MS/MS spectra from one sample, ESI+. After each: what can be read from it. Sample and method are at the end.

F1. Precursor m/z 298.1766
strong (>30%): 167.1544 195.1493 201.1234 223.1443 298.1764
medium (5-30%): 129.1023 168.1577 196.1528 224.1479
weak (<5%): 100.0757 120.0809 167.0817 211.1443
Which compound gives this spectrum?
Ion formula probably C14H24N3O4+. Eluted at 1.5 min.
Fragment ions: 298.1764 = C14H24N3O4+ precursor; 223.1443 = C12H19N2O2+ (loss of C2H5NO2); 201.1234 = C9H17N2O3+ (loss of C5H7NO); 195.1493 = C11H19N2O+; 167.1544 = C10H19N2+

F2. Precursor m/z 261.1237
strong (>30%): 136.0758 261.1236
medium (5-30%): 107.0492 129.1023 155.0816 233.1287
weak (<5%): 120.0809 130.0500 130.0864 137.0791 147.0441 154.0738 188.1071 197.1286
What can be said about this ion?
Tentative: cyclo(tyrosyl-prolyl) (C14H16N2O3, [M+H]+), O=C1C(Cc2ccc(O)cc2)N=C(O)C2CCCN12, or a close isomer. Class: Organic acids and derivatives / Carboxylic acids and derivatives. Eluted at 1.5 min.
Fragment ions: 261.1236 = C14H17N2O3+ precursor; 233.1287 = C13H17N2O2+ (loss of CO); 188.1071 = C12H14NO+ (loss of C2H3NO2); 155.0816 = C7H11N2O2+; 147.0441 = C9H7O2+; 136.0758 = C8H10NO+; 107.0492 = C7H7O+

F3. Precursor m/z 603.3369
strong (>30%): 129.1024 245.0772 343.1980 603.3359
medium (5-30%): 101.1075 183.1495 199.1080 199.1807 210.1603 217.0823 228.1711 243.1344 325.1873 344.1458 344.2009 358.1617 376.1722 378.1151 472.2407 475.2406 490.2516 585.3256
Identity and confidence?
C26H47N6O10+; most likely C26H46N6O10 as [M+H]+. No structure assigned. Eluted at 1.6 min.
Fragment ions: 603.3359 = C26H47N6O10+ precursor; 585.3256 = C26H45N6O9+ (loss of H2O); 490.2516 = C20H36N5O9+; 475.2406 = C20H35N4O9+; 472.2407 = C20H34N5O8+; 378.1151 = C13H20N3O10+; 376.1722 = C15H26N3O8+; 358.1617 = C15H24N3O7+; 344.1458 = C14H22N3O7+; 343.1980 = C15H27N4O5+; 245.0772 = C9H13N2O6+; 243.1344 = C11H19N2O4+; 228.1711 = C11H22N3O2+; 217.0823 = C8H13N2O5+; 210.1603 = C11H20N3O+; 199.1807 = C11H23N2O+; 199.1080 = C9H15N2O3+; 183.1495 = C10H19N2O+; 101.1075 = C5H13N2+

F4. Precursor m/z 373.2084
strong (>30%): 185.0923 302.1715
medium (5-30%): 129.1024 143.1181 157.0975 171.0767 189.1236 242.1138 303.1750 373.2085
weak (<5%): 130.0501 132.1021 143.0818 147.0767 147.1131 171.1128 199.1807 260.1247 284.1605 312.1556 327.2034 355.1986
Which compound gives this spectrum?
C16H29N4O6+; most likely C16H28N4O6 as [M+H]+. No structure assigned. Likely class: Carboxylic acids and derivatives. Eluted at 1.3 min.
Fragment ions: 373.2085 = C16H29N4O6+ precursor; 302.1715 = C13H24N3O5+ (loss of C3H5NO); 242.1138 = C10H16N3O4+; 189.1236 = C8H17N2O3+; 185.0923 = C8H13N2O3+; 171.0767 = C7H11N2O3+; 157.0975 = C7H13N2O2+; 143.1181 = C7H15N2O+

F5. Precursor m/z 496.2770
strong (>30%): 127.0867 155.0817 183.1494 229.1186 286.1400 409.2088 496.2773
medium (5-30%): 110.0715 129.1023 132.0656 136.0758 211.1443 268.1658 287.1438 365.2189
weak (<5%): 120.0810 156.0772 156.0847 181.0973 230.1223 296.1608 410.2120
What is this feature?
C23H38N5O7+; most likely C23H37N5O7 as [M+H]+. No structure assigned. Likely class: Polypeptides. Eluted at 1.6 min.
Fragment ions: 496.2773 = C23H38N5O7+ precursor; 409.2088 = C19H29N4O6+ (loss of C4H9NO); 365.2189 = C18H29N4O4+; 296.1608 = C14H22N3O4+; 286.1400 = C12H20N3O5+; 268.1658 = C13H22N3O3+; 229.1186 = C10H17N2O4+; 211.1443 = C11H19N2O2+; 183.1494 = C10H19N2O+; 181.0973 = C9H13N2O2+; 156.0772 = C6H10N3O2+; 155.0817 = C7H11N2O2+; 136.0758 = C8H10NO+; 132.0656 = C5H10NO3+; 127.0867 = C6H11N2O+; 110.0715 = C5H8N3+
Candidates for C23H37N5O7 [M+H]+, with the chance of each: CC(C)CC(NC(=O)C1CCCN1)C(=O)NCC(=O)N1CCCC1C(=O)N1CC(O)CC1C(=O)O (in silico): 8%; CCC(C)C(NC(=O)C1CCCN1)C(=O)NCC(=O)N1CCCC1C(=O)N1CC(O)CC1C(=O)O (in silico): 3%; none of these: 89%

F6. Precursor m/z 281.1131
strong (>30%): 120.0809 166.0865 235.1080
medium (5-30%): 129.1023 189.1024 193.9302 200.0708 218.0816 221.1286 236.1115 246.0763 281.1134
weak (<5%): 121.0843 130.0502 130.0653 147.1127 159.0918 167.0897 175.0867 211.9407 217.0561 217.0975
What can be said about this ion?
Tentative: Asp-Phe (C13H16N2O5, [M+H]+), NC(CC(=O)O)C(O)=NC(Cc1ccccc1)C(=O)O, or a close isomer. (Organic acids and derivatives > Carboxylic acids and derivatives). Eluted at 1.4 min.
Fragment ions: 281.1134 = C13H17N2O5+ precursor; 246.0763 = C13H12NO4+ (loss of H2O + NH3); 235.1080 = C12H15N2O3+ (loss of CH2O2); 217.0975 = C12H13N2O2+ (loss of CH2O2 + H2O); 200.0708 = C12H10NO2+ (loss of CH7NO3); 175.0867 = C10H11N2O+; 166.0865 = C9H12NO2+; 130.0653 = C9H8N+

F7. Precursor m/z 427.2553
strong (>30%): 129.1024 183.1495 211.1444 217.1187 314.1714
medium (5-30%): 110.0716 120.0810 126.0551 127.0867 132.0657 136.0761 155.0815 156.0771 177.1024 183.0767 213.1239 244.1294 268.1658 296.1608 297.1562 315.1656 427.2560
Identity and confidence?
C20H35N4O6+; most likely C20H34N4O6 as [M+H]+. No structure assigned. Eluted at 1.4 min.
Fragment ions: 427.2560 = C20H35N4O6+ precursor; 315.1656 = C13H23N4O5+; 314.1714 = C14H24N3O5+; 297.1562 = C13H21N4O4+; 296.1608 = C14H22N3O4+; 268.1658 = C13H22N3O3+; 244.1294 = C10H18N3O4+; 217.1187 = C9H17N2O4+; 213.1239 = C10H17N2O3+; 211.1444 = C11H19N2O2+; 183.1495 = C10H19N2O+; 183.0767 = C8H11N2O3+; 177.1024 = C10H13N2O+; 156.0771 = C6H10N3O2+; 155.0815 = C7H11N2O2+; 136.0761 = C8H10NO+; 132.0657 = C5H10NO3+; 127.0867 = C6H11N2O+; 126.0551 = C6H8NO2+; 110.0716 = C5H8N3+

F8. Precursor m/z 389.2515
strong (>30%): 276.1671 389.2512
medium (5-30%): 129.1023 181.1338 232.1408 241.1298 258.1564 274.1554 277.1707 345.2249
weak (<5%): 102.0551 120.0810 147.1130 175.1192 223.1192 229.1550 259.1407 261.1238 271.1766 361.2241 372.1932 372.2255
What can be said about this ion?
C16H33N6O5+; most likely C16H32N6O5 as [M+H]+. No structure assigned. Likely class: Polypeptides. Eluted at 1.4 min.
Fragment ions: 389.2512 = C16H33N6O5+ precursor; 345.2249 = C14H29N6O4+ (loss of C2H4O); 276.1671 = C10H22N5O4+; 274.1554 = C15H20N3O2+; 271.1766 = C12H23N4O3+; 258.1564 = C10H20N5O3+; 241.1298 = C10H17N4O3+; 232.1408 = C8H18N5O3+; 181.1338 = C10H17N2O+

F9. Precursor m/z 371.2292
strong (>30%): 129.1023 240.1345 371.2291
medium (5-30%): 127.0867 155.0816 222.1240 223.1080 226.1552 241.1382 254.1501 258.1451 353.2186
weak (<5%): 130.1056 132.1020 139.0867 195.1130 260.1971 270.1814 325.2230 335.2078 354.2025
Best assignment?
The ion is C17H31N4O5+. Eluted at 1.6 min.
Fragment ions: 371.2291 = C17H31N4O5+ precursor; 353.2186 = C17H29N4O4+ (loss of H2O); 335.2078 = C17H27N4O3+ (loss of 2 H2O); 258.1451 = C11H20N3O4+; 254.1501 = C12H20N3O3+; 240.1345 = C11H18N3O3+; 226.1552 = C11H20N3O2+; 223.1080 = C11H15N2O3+; 222.1240 = C11H16N3O2+; 195.1130 = C10H15N2O2+; 155.0816 = C7H11N2O2+; 132.1020 = C6H14NO2+; 127.0867 = C6H11N2O+

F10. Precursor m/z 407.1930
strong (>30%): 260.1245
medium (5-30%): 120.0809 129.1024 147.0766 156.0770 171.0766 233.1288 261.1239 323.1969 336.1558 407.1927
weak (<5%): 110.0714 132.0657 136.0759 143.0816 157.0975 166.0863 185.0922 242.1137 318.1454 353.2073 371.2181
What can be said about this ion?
C19H27N4O6+; most likely C19H26N4O6 as [M+H]+. No structure assigned. Eluted at 1.6 min.
Fragment ions: 407.1927 = C19H27N4O6+ precursor; 336.1558 = C16H22N3O5+ (loss of C3H5NO); 323.1969 = C17H27N2O4+ (loss of C2N2O2); 261.1239 = C14H17N2O3+; 260.1245 = C10H18N3O5+; 233.1288 = C13H17N2O2+; 171.0766 = C7H11N2O3+; 156.0770 = C6H10N3O2+; 147.0766 = C5H11N2O3+; 110.0714 = C5H8N3+

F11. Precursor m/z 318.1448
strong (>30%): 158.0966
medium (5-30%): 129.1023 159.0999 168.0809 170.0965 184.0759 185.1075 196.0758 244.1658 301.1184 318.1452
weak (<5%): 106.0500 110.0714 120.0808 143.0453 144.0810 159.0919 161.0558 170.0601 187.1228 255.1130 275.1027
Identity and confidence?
The ion is C16H20N3O4+. Likely class: Harmala alkaloids. Eluted at 1.6 min.
Fragment ions: 318.1452 = C16H20N3O4+ precursor; 301.1184 = C16H17N2O4+ (loss of NH3); 275.1027 = C14H15N2O4+ (loss of C2H5N); 255.1130 = C15H15N2O2+ (loss of CH5NO2); 196.0758 = C13H10NO+; 185.1075 = C12H13N2+; 184.0759 = C12H10NO+; 170.0965 = C12H12N+; 170.0601 = C11H8NO+; 168.0809 = C12H10N+; 161.0558 = C5H9N2O4+; 159.0919 = C10H11N2+; 158.0966 = C11H12N+; 144.0810 = C10H10N+; 143.0453 = C5H7N2O3+

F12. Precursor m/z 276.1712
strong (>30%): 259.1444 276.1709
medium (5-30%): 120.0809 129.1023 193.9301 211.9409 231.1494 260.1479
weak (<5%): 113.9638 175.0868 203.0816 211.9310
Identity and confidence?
C15H22N3O2+; most likely C15H21N3O2 as [M+H]+. No structure assigned. Eluted at 1.0 min.
Fragment ions: 276.1709 = C15H22N3O2+ precursor; 259.1444 = C15H19N2O2+ (loss of NH3); 231.1494 = C14H19N2O+ (loss of CH3NO); 203.0816 = C11H11N2O2+ (loss of C4H11N); 175.0868 = C10H11N2O+
Candidates for C15H21N3O2 [M+H]+, with the chance of each: 3-(4-aminobutyl)-6-benzylpiperazine-2,5-dione, NCCCCC1NC(=O)C(Cc2ccccc2)NC1=O: 39%; none of these: 61%

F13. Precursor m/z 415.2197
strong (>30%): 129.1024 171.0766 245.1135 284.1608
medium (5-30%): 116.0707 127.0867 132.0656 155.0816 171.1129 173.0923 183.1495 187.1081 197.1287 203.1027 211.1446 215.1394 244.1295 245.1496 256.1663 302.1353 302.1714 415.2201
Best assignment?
C18H31N4O7+; most likely C18H30N4O7 as [M+H]+. No structure assigned. Eluted at 1.2 min.
Fragment ions: 415.2201 = C18H31N4O7+ precursor; 302.1714 = C13H24N3O5+; 302.1353 = C12H20N3O6+; 284.1608 = C13H22N3O4+; 256.1663 = C12H22N3O3+; 245.1496 = C11H21N2O4+; 245.1135 = C10H17N2O5+; 244.1295 = C10H18N3O4+; 215.1394 = C10H19N2O3+; 211.1446 = C11H19N2O2+; 203.1027 = C8H15N2O4+; 197.1287 = C10H17N2O2+; 187.1081 = C8H15N2O3+; 183.1495 = C10H19N2O+; 173.0923 = C7H13N2O3+; 171.1129 = C8H15N2O2+; 171.0766 = C7H11N2O3+; 155.0816 = C7H11N2O2+; 132.0656 = C5H10NO3+; 127.0867 = C6H11N2O+; 116.0707 = C5H10NO2+

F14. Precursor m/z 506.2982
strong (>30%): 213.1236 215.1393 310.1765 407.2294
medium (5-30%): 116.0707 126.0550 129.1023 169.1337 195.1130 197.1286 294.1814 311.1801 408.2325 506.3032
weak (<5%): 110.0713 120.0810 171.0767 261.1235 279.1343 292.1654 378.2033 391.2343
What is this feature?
C25H40N5O6+; most likely C25H39N5O6 as [M+H]+. No structure assigned. Likely class: Polypeptides. Eluted at 1.6 min.
Fragment ions: 506.3032 = C25H40N5O6+ precursor; 407.2294 = C20H31N4O5+ (loss of C5H9NO); 310.1765 = C15H24N3O4+; 294.1814 = C15H24N3O3+; 215.1393 = C10H19N2O3+; 213.1236 = C10H17N2O3+; 197.1286 = C10H17N2O2+; 195.1130 = C10H15N2O2+; 169.1337 = C9H17N2O+; 126.0550 = C6H8NO2+; 116.0707 = C5H10NO2+
Candidates for C25H39N5O6 [M+H]+, with the chance of each: CC(C)C(N)C(=O)N1CCCC1C(=O)N1CCCC1C(=O)N1CCCC1C(=O)N1CCCC1C(=O)O (in silico): 20%; none of these: 80%

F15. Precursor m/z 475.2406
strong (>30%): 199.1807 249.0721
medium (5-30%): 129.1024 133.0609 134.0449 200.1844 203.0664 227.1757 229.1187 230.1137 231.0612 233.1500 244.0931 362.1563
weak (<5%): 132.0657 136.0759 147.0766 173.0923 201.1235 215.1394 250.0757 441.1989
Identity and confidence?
C20H35N4O9+; most likely C20H34N4O9 as [M+H]+. No structure assigned. Eluted at 1.2 min.
Fragment ions: 362.1563 = C14H24N3O8+; 249.0721 = C8H13N2O7+; 244.0931 = C9H14N3O5+; 233.1500 = C10H21N2O4+; 231.0612 = C8H11N2O6+; 230.1137 = C9H16N3O4+; 229.1187 = C10H17N2O4+; 227.1757 = C12H23N2O2+; 215.1394 = C10H19N2O3+; 203.0664 = C7H11N2O5+; 199.1807 = C11H23N2O+; 173.0923 = C7H13N2O3+; 134.0449 = C4H8NO4+; 133.0609 = C4H9N2O3+

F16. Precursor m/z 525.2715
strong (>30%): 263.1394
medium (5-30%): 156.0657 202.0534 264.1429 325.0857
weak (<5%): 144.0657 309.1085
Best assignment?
No confident match or formula. Eluted at 1.4 min.

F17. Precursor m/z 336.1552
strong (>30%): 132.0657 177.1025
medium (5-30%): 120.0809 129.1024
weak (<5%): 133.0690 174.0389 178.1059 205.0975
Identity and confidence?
C16H22N3O5+; most likely C16H21N3O5 as [M+H]+. No structure assigned. Likely class: Carboxylic acids and derivatives. Eluted at 1.3 min.
Fragment ions: 205.0975 = C11H13N2O2+; 177.1025 = C10H13N2O+; 132.0657 = C5H10NO3+
Candidates for C16H21N3O5 [M+H]+, with the chance of each: NCC(=O)NC(Cc1ccccc1)C(=O)N1CC(O)CC1C(=O)O (in silico): 13%; NC(Cc1ccccc1)C(=O)NCC(=O)N1CC(O)CC1C(=O)O (in silico): 8%; none of these: 79%

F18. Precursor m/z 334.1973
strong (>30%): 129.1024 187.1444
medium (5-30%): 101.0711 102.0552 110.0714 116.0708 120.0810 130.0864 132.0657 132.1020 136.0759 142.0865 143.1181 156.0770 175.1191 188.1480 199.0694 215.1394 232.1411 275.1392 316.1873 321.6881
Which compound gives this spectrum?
C14H28N3O6+; most likely C14H27N3O6 as [M+H]+. No structure assigned. Eluted at 1.6 min.
Fragment ions: 316.1873 = C14H26N3O5+ (loss of H2O); 215.1394 = C10H19N2O3+; 187.1444 = C9H19N2O2+; 156.0770 = C6H10N3O2+; 143.1181 = C7H15N2O+; 142.0865 = C7H12NO2+; 136.0759 = C8H10NO+; 132.1020 = C6H14NO2+; 132.0657 = C5H10NO3+; 130.0864 = C6H12NO2+; 116.0708 = C5H10NO2+; 110.0714 = C5H8N3+; 102.0552 = C4H8NO2+; 101.0711 = C4H9N2O+
Candidates for C14H27N3O6 [M+H]+, with the chance of each: Thr-Ile-Thr, CCC(C)C(NC(=O)C(N)C(C)O)C(=O)NC(C(=O)O)C(C)O: 7%; Thr-Leu-Thr, CC(C)CC(NC(=O)C(N)C(C)O)C(=O)NC(C(=O)O)C(C)O: 5%; none of these: 88%

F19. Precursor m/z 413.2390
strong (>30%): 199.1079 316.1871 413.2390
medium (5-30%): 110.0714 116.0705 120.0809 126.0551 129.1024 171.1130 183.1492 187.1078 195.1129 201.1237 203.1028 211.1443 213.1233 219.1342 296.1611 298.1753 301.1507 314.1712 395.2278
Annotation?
C19H33N4O6+; most likely C19H32N4O6 as [M+H]+. No structure assigned. Likely class: Polypeptides. Eluted at 1.3 min.
Fragment ions: 413.2390 = C19H33N4O6+ precursor; 395.2278 = C19H31N4O5+ (loss of H2O); 316.1871 = C14H26N3O5+ (loss of C5H7NO); 314.1712 = C14H24N3O5+ (loss of C5H9NO); 301.1507 = C12H21N4O5+; 298.1753 = C14H24N3O4+; 296.1611 = C14H22N3O4+; 219.1342 = C9H19N2O4+; 213.1233 = C10H17N2O3+; 211.1443 = C11H19N2O2+; 203.1028 = C8H15N2O4+; 201.1237 = C9H17N2O3+; 199.1079 = C9H15N2O3+; 195.1129 = C10H15N2O2+; 187.1078 = C8H15N2O3+; 183.1492 = C10H19N2O+; 171.1130 = C8H15N2O2+; 126.0551 = C6H8NO2+; 116.0705 = C5H10NO2+; 110.0714 = C5H8N3+
Candidates for C19H32N4O6 [M+H]+, with the chance of each: CC(C)C(NC(=O)C(NC(=O)C1CCCN1C(=O)C1CCCN1)C(C)O)C(=O)O (in silico): 20%; none of these: 80%

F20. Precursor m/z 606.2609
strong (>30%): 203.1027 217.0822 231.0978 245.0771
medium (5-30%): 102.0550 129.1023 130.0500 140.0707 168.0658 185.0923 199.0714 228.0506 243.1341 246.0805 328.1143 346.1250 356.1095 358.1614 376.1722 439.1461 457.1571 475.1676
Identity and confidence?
C24H40N5O13+; most likely C24H39N5O13 as [M+H]+. No structure assigned. Eluted at 1.6 min.
Fragment ions: 475.1676 = C18H27N4O11+; 457.1571 = C18H25N4O10+; 439.1461 = C17H27O13+; 376.1722 = C15H26N3O8+; 358.1614 = C15H24N3O7+; 356.1095 = C14H18N3O8+; 346.1250 = C13H20N3O8+; 328.1143 = C13H18N3O7+; 245.0771 = C9H13N2O6+; 243.1341 = C11H19N2O4+; 231.0978 = C9H15N2O5+; 228.0506 = C9H10NO6+; 217.0822 = C8H13N2O5+; 203.1027 = C8H15N2O4+; 199.0714 = C8H11N2O4+; 185.0923 = C8H13N2O3+; 168.0658 = C8H10NO3+; 140.0707 = C7H10NO2+; 130.0500 = C5H8NO3+; 102.0550 = C4H8NO2+

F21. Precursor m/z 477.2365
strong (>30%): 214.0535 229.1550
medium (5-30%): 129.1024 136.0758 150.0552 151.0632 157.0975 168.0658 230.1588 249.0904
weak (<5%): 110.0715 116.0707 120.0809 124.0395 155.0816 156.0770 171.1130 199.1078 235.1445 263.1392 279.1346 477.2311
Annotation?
The ion is C20H37N4O7S+. Likely class: Polypeptides. Eluted at 1.6 min.
Fragment ions: 229.1550 = C11H21N2O3+; 214.0535 = C9H12NO3S+; 168.0658 = C8H10NO3+; 157.0975 = C7H13N2O2+; 151.0632 = C8H9NO2+•; 150.0552 = C8H8NO2+; 136.0758 = C8H10NO+; 110.0715 = C5H8N3+

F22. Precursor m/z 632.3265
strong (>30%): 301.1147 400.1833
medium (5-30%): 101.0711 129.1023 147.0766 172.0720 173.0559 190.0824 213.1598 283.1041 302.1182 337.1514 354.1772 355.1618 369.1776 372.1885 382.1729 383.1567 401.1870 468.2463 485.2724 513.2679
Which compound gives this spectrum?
C26H46N7O11+; most likely C26H45N7O11 as [M+H]+. No structure assigned. Eluted at 1.6 min.
Fragment ions: 513.2679 = C22H37N6O8+; 468.2463 = C21H34N5O7+; 382.1729 = C16H24N5O6+; 372.1885 = C15H26N5O6+; 369.1776 = C16H25N4O6+; 355.1618 = C15H23N4O6+; 337.1514 = C15H21N4O5+; 301.1147 = C11H17N4O6+; 283.1041 = C11H15N4O5+; 213.1598 = C11H21N2O2+; 190.0824 = C6H12N3O4+; 173.0559 = C6H9N2O4+; 172.0720 = C6H10N3O3+; 147.0766 = C5H11N2O3+; 101.0711 = C4H9N2O+

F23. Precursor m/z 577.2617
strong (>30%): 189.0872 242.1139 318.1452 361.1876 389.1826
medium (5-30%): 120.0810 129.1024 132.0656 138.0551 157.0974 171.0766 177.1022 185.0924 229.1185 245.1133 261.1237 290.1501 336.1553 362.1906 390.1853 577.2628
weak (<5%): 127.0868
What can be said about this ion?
C26H37N6O9+; most likely C26H36N6O9 as [M+H]+. No structure assigned. Eluted at 1.6 min.
Fragment ions: 577.2628 = C26H37N6O9+ precursor; 389.1826 = C19H25N4O5+; 361.1876 = C18H25N4O4+; 336.1553 = C16H22N3O5+; 318.1452 = C16H20N3O4+; 290.1501 = C15H20N3O3+; 261.1237 = C14H17N2O3+; 245.1133 = C10H17N2O5+; 242.1139 = C10H16N3O4+; 229.1185 = C10H17N2O4+; 189.0872 = C7H13N2O4+; 185.0924 = C8H13N2O3+; 177.1022 = C10H13N2O+; 171.0766 = C7H11N2O3+; 157.0974 = C7H13N2O2+; 138.0551 = C7H8NO2+; 132.0656 = C5H10NO3+; 127.0868 = C6H11N2O+

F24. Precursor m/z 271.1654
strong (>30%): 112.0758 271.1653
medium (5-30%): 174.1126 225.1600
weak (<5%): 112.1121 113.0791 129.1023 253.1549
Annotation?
C13H23N2O4+; most likely C13H22N2O4 as [M+H]+. No structure assigned. Likely class: Carboxylic acids and derivatives. Eluted at 1.5 min.
Fragment ions: 271.1653 = C13H23N2O4+ precursor; 253.1549 = C13H21N2O3+ (loss of H2O); 225.1600 = C12H21N2O2+ (loss of CH2O2); 174.1126 = C8H16NO3+ (loss of C5H7NO); 112.0758 = C6H10NO+

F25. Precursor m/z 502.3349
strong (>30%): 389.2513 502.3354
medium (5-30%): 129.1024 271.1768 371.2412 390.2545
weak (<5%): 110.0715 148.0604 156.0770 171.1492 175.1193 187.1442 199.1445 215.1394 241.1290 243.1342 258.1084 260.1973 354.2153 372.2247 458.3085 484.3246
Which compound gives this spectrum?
C22H44N7O6+; most likely C22H43N7O6 as [M+H]+. No structure assigned. Eluted at 1.4 min.
Fragment ions: 502.3354 = C22H44N7O6+ precursor; 484.3246 = C22H42N7O5+ (loss of H2O); 458.3085 = C20H40N7O5+ (loss of C2H4O); 389.2513 = C16H33N6O5+; 372.2247 = C16H30N5O5+; 371.2412 = C16H31N6O4+; 271.1768 = C12H23N4O3+; 260.1973 = C12H26N3O3+; 258.1084 = C10H16N3O5+; 241.1290 = C10H17N4O3+; 215.1394 = C10H19N2O3+; 199.1445 = C10H19N2O2+; 187.1442 = C9H19N2O2+; 175.1193 = C6H15N4O2+; 156.0770 = C6H10N3O2+; 110.0715 = C5H8N3+

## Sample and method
Organism or sample type: Bacillus sp. BC15
Mass spectrometer: Q Exactive
Preparation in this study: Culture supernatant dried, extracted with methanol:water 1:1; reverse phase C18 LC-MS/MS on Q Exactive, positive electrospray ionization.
This injection: extract: methanol-water (1:1); material: culture supernatant; method: C18 reverse phase, positive mode, Q Exactive; medium: R2A; strain: Bacillus sp. BC15
Title: Populus trees 153 microbial isolates
